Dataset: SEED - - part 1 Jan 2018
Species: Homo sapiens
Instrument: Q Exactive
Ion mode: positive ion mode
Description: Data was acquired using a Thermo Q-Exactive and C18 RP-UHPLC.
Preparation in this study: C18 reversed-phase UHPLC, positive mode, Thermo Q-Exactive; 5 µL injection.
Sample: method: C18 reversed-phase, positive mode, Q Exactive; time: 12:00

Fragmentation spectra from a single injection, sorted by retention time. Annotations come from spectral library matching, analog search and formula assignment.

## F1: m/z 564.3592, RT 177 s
89.0598,100 [C4H9O2+ (piece *CCOCCO)]
133.0860,66 [C6H13O3+ (piece *CCOCCOCCO)]
177.1123,20 [C8H17O4+ (piece *CCOCCOCCOCCO)]
87.0442,10 [C4H7O2+]
547.3337,5 [C24H51O13+]
131.0703,4 [C6H11O3+]
221.1385,3 [C10H21O5+ (piece *CCOCCOCCOCCOCCO)]
107.0702,2
Interpretation: C24H50O13, seen as [M+NH4]+. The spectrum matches dodecaethylene glycol, OCCOCCOCCOCCOCCOCCOCCOCCOCCOCCOCCOCCO (MSI level 2).

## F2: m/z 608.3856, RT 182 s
89.0598,100 [C4H9O2+]
133.0860,65 [C6H13O3+]
177.1122,17 [C8H17O4+]
87.0441,10 [C4H7O2+]
131.0701,4
107.0703,3
591.3597,3
175.0965,3
221.1401,3
447.3470,2
Interpretation: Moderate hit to HO-PEG13-OH, OCCOCCOCCOCCOCCOCCOCCOCCOCCOCCOCCOCCOCCO; C26H54O14 as [M+NH4]+. The formula is firmer than the structure.

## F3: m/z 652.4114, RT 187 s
89.0597,100 [C4H9O2+]
133.0859,62 [C6H13O3+]
177.1121,17 [C8H17O4+]
87.0441,12 [C4H7O2+]
175.0967,5 [C8H15O4+]
131.0703,4 [C6H11O3+]
221.1387,4 [C10H21O5+]
107.0700,2
Interpretation: Tentative: HO-PEG14-OH (C28H58O15, [M+NH4]+), OCCOCCOCCOCCOCCOCCOCCOCCOCCOCCOCCOCCOCCOCCO, or a close isomer.

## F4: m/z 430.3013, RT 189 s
89.0598,100 [C4H9O2+]
133.0855,53 [C6H13O3+]
59.0497,32 [C3H7O+]
103.0752,16 [C5H11O2+]
216.1228,11 [C10H18NO4+]
191.1273,9 [C9H19O4+]
423.2676,9
147.1022,8 [C7H15O3+]
135.1417,7
99.9640,7
412.3643,7
Interpretation: Likely formula C19H40O9 ([M+NH4]+, ion C19H44NO9+). Confidence 0.96.

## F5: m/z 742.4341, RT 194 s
211.1440,100 [C11H19N2O2+]
70.0654,68 [C4H8N+]
183.1493,66 [C10H19N2O+]
310.2108,39
425.2396,22
312.1543,19
524.3074,9
215.1029,9
528.3384,8
86.0963,8 [C5H12N+]
72.0811,8 [C4H10N+]
187.1074,7 [C8H15N2O3+]
185.1643,6 [C10H21N2O+]
432.0245,5
262.1082,5
266.1892,5 [C19H24N+]
392.7643,5
125.0976,5
211.9638,4
85.0209,4
Interpretation: Likely formula C34H59N7O11 ([M+H]+, ion C34H60N7O11+). Confidence 0.98.

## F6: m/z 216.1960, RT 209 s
216.1960,100 [precursor]
104.0708,25 [C4H10NO2+]
198.1849,16 [C12H24NO+]
58.0656,14 [C3H8N+]
157.0261,7
174.9768,4
151.9790,4
158.0305,3
110.8472,3
88.8763,3
57.0704,3 [C4H9+]
Interpretation: Likely formula C12H25NO2 ([M+H]+, ion C12H26NO2+). Class: Carboxylic acids and derivatives. Confidence 0.96.
Ranked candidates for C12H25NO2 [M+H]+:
  butoctamide, CCCCC(CC)CNC(=O)CC(C)O (18%)
  none of these (82%)

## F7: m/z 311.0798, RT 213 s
311.0801,100 [precursor]
156.0768,90 [C6H10N3O2+]
156.0112,71 [C6H6NO2S+]
108.0443,40 [C6H6NO+]
245.1033,24 [C12H13N4O2+]
92.0493,17 [C6H6N+]
218.0231,5 [C6H8N3O4S+]
110.0601,4 [C6H8NO+]
288.9275,3
127.0502,3 [C5H7N2O2+]
155.0686,3
260.9311,2
68.0499,2
75.8871,2
89.0601,2
Interpretation: Neutral formula C12H14N4O4S ([M+H]+); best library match Sulfadimethoxine, SMILES COc1cc(NS(=O)(=O)c2ccc(N)cc2)nc(OC)n1. Ambiguous: Sulfadoxine (COc1ncnc(NS(=O)(=O)c2ccc(N)cc2)c1OC) fits too.

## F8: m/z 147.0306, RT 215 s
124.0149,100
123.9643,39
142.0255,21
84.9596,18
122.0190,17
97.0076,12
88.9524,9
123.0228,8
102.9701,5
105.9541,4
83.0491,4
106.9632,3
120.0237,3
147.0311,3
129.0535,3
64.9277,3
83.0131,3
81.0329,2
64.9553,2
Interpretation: Unknown.

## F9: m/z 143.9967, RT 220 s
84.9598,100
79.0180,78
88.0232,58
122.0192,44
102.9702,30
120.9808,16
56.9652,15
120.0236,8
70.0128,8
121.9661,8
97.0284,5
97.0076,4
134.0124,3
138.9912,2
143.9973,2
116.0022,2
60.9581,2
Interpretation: Unknown.

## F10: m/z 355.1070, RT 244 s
305.0704,100 [C13H13N4O3S+]
259.1183,77 [C13H15N4O2+]
243.0889,25
308.8983,15
244.0945,15 [C12H12N4O2+•]
257.1030,10 [C13H13N4O2+]
323.0760,8
200.0824,7 [C11H10N3O+]
101.9100,7
154.8032,6
149.1947,6
264.7338,6
85.0055,6
105.8546,6
58.0732,6
60.0696,5
58.0040,5
Interpretation: Likely formula C14H18N4O5S ([M+H]+, ion C14H19N4O5S+). Confidence 0.93.

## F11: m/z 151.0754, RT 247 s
107.0855,100 [C8H11+]
105.0699,13 [C8H9+]
91.0542,12 [C7H7+]
109.0648,9 [C7H9O+]
151.0753,8 [precursor]
88.0232,8
133.0648,5 [C9H9O+]
108.0887,5
79.0544,4 [C6H7+]
97.0285,4
122.0192,2
Interpretation: Likely formula C9H10O2 ([M+H]+, ion C9H11O2+). Confidence 0.98.
Ranked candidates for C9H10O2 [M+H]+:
  3,4-Dimethylbenzoic acid, Cc1ccc(C(=O)O)cc1C (23%)
  Hydrocinnamic acid, O=C(O)CCc1ccccc1 (9%)
  3,5-dimethylbenzoic acid, Cc1cc(C)cc(C(=O)O)c1 (8%)
  2,3-dimethylbenzoic acid, Cc1cccc(C(=O)O)c1C (7%)
  2,4-dimethylbenzoic acid, Cc1ccc(C(=O)O)c(C)c1 (5%)
  none of these (48%)

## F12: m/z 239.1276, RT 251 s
105.0335,100 [C7H5O+]
163.0755,89 [C10H11O2+]
59.0496,12 [C3H7O+]
89.0595,7 [C4H9O2+]
133.0864,4
85.0649,3
87.0477,3
90.9602,2
52.9534,2
Interpretation: Likely formula C13H18O4 ([M+H]+, ion C13H19O4+). Confidence 0.98.
Ranked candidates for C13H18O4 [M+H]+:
  2-[2-(2-methoxyethoxy)ethoxy]-1-phenylethanone, COCCOCCOCC(=O)c1ccccc1 (14%)
  1-(2-hydroxypropoxy)propan-2-yl benzoate, CC(O)COCC(C)OC(=O)c1ccccc1 (9%)
  none of these (77%)

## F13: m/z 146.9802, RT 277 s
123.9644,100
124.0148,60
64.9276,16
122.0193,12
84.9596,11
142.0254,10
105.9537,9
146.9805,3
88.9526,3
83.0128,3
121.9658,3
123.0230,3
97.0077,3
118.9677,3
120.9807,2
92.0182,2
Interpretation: No confident match or formula.

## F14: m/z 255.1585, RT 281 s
195.1379,100 [C12H19O2+]
109.1012,18 [C8H13+]
139.0753,14 [C8H11O2+]
149.1326,13 [C11H17+]
151.1483,11 [C11H19+]
167.1431,11 [C11H19O+]
57.0703,11 [C4H9+]
255.1590,9 [precursor]
196.1413,8
137.0961,7 [C9H13O+]
125.0961,5 [C8H13O+]
232.9277,5
95.0854,4 [C7H11+]
84.9597,4
191.1437,4 [C13H19O+]
250.9397,4
193.1584,4 [C13H21O+]
135.0804,4
204.9335,4
153.0907,4
111.0805,3
107.0855,3
176.9381,3
158.9278,3
123.1170,3
175.1478,2
Interpretation: Likely formula C14H22O4 ([M+H]+, ion C14H23O4+). Confidence 0.90.

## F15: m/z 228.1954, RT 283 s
95.0855,100 [C7H11+]
109.1012,67 [C8H13+]
163.9401,47
175.1479,42 [C13H19+]
181.9510,37
83.0857,37 [C6H11+]
81.0701,35 [C6H9+]
67.0546,25 [C5H7+]
119.9752,23
163.9651,23
97.1011,19 [C7H13+]
128.9510,13
69.0702,12 [C5H9+]
193.1583,10 [C13H21O+]
55.0547,10 [C4H7+]
146.9608,9
118.9674,9
55.9347,8
134.9619,8
151.1482,8 [C11H19+]
119.0859,8 [C9H11+]
133.1009,8 [C10H13+]
135.1163,7 [C10H15+]
123.9455,6
147.1163,6 [C11H15+]
57.0703,5 [C4H9+]
66.0474,4
Interpretation: The ion is C13H26NO2+. Confidence 1.00.

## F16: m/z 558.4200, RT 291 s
59.0496,100 [C3H7O+]
117.0909,44 [C6H13O2+]
175.1327,15 [C9H19O3+]
57.0340,5 [C3H5O+]
115.0749,3
172.9210,3
423.3405,3
118.8815,3
316.1916,3
296.2163,3
312.1364,3
334.2020,3
114.1353,3
Interpretation: PPG (9), CC(O)COC(C)COC(C)COC(C)COC(C)COC(C)COC(C)COC(C)COC(C)CO; C27H56O10, [M+NH4]+. No standard was run. Confidence 0.97.
Ranked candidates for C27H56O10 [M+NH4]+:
  PPG (9), CC(O)COC(C)COC(C)COC(C)COC(C)COC(C)COC(C)COC(C)COC(C)CO (97%)
  none of these (3%)

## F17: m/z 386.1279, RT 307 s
386.1288,100 [precursor]
229.1078,51 [C12H13N4O+]
231.1235,26 [C12H15N4O+]
230.1150,26
181.7791,7
171.0205,6
Interpretation: Likely formula C18H19N5O3S ([M+H]+, ion C18H20N5O3S+). Confidence 0.96.
Ranked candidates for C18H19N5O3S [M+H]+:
  Nc1ccc(S(=O)(=O)Nc2nc3ccccc3nc2N2CCOCC2)cc1 (11%)
  none of these (89%)

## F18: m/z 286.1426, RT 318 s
201.0542,100 [C12H9O3+ (piece *C(=O)C=CC=Cc1ccc2c(c1)OCO2)]
286.1432,66 [precursor]
135.0436,22 [C8H7O2+]
240.9090,8
202.0584,6
112.0750,5 [C6H10NO+ (piece *C(=O)N1CCCCC1)]
268.3019,5
143.0488,4 [C10H7O+]
258.9198,4
151.0999,3
95.9472,3
Interpretation: [M+H]+ of Piperine (C17H19NO3); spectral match. O=C(C=CC=Cc1ccc2c(c1)OCO2)N1CCCCC1 Regioisomers cannot be ruled out by MS2.
